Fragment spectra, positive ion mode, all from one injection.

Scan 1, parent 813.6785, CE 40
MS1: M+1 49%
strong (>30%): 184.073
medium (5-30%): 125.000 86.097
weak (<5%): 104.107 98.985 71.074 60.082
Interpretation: Lipid SM 42:2;O2 (C47H93N2O6P, [M+H]+); chains and positions are not fixed. It comes off at 13.6 min.

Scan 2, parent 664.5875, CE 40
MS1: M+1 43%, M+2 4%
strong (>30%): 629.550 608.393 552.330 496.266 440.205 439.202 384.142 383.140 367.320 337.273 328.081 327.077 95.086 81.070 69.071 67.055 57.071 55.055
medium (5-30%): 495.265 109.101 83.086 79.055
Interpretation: Head-group and chain ions give diacylglycerol: DG 18:2_20:1, C41H74O5, [M+NH4]+. Chain lengths come from the fragments; sn-positions and double-bond positions are open. It comes off at 13.6 min.

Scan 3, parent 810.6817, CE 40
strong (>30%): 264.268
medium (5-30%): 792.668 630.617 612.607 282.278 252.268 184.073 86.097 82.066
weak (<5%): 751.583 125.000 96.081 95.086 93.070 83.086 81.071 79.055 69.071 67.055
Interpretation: Lipid HexCer 42:2;O2 (C48H91NO8, [M+H]+); chains and positions are not fixed. It comes off at 13.6 min.

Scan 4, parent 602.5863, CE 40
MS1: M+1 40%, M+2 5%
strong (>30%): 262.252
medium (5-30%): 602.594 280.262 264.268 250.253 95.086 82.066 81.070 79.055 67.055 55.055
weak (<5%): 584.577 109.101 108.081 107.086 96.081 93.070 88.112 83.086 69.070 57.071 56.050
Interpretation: Peaks explained: 262.252 C18H32N+, 82.066 C5H8N+, 81.070 C6H9+. The ion is C40H76NO2+. Class: Fatty Acyls. It comes off at 13.6 min.

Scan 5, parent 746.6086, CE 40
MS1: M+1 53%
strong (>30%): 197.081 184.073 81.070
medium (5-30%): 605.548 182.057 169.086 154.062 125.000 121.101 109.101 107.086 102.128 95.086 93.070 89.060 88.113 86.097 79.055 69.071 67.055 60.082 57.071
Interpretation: Fragment formulas: 197.081 C10H13O4+, 184.073 C5H15NO4P+. [M+H]+ of PC O-34:1, C42H84NO7P (rule-based lipid annotation). It comes off at 13.7 min.

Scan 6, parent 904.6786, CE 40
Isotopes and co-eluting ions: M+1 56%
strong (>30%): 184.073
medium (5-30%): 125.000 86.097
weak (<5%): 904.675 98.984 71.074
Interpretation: Fragment formulas: 184.073 C5H15NO4P+, 125.000 C2H6O4P+, 98.984 H4O4P+, 86.097 C5H12N+. The ion is C53H95NO8P+. Class: Glycerophospholipids. It comes off at 13.7 min.

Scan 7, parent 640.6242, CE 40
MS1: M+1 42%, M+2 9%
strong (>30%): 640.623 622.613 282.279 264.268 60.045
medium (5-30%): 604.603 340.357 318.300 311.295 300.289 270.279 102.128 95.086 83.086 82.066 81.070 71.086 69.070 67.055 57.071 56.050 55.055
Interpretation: Fragments: 622.613 C40H80NO3+, 282.279 C18H36NO+, 264.268 C18H34N+, 60.045 C2H6NO+. C40H82NO4+; most likely C40H81NO4 as [M+H]+. No structure assigned. Class: Sphingolipids. It comes off at 13.9 min.

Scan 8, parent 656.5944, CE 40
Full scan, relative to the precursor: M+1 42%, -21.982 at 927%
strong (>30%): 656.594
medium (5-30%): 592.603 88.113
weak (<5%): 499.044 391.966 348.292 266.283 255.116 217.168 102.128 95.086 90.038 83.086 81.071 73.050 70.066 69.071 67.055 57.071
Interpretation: Lipid Cer 41:2;O2 (C41H79NO3, [M+Na]+); chains and positions are not fixed. Another ion of the same compound would help confirm this. It comes off at 14.0 min.

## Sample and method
Sample origin: Mus musculus
Acquired on: Thermo Q Exactive Plus Orbitrap
Material: heart
Genotype: Fgf21 floxed control (wild type)
Treatment: transverse aortic constriction
Method: positive ion mode, reversed phase C18
Time: 3 days post-surgery
Sample: surgery: TAC
Dataset: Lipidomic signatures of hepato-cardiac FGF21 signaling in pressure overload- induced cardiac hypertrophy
